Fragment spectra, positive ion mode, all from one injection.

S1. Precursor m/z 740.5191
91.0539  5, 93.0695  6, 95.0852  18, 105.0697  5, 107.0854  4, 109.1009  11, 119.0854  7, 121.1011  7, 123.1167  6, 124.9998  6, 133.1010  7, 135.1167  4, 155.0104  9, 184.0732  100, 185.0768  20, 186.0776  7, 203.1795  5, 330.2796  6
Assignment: Main product ions: 184.0732 C5H15NO4P+, 155.0104 C3H8O5P+, 121.1011 C9H13+, 119.0854 C9H11+, 109.1009 C8H13+, 95.0852 C7H11+. Ion formula C41H75NO8P+; adduct and structure open. Class: Glycerophospholipids. tR 49.8 min.

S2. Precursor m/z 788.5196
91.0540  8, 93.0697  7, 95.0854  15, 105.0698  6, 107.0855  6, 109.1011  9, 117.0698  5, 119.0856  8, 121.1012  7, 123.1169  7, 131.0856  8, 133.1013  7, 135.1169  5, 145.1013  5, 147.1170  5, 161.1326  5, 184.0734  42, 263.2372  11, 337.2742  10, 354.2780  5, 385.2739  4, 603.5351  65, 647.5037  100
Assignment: Main product ions: 603.5351 C39H71O4+, 263.2372 C18H31O+, 184.0734 C5H15NO4P+, 95.0854 C7H11+. Ion formula C45H75NO8P+; adduct and structure open. tR 50.3 min.

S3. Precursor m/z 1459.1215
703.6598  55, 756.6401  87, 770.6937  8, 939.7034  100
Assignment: Unassigned. tR 50.6 min.

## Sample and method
Source: Papio anubis
Acquired on: LTQ Orbitrap Velos (Thermo Scientific)
Study design: Study of how moderate maternal nutrient restriction causing intrauterine growth restriction affects fetal baboon cardiac tissue. Lipidomics of fetal heart tissue was done, with fetuses from control-fed or 70% diet-restricted mothers.
Material: fetal cardiac tissue
Title: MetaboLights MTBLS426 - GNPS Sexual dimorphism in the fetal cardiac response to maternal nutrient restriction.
Tags: Papio anubis
MassIVE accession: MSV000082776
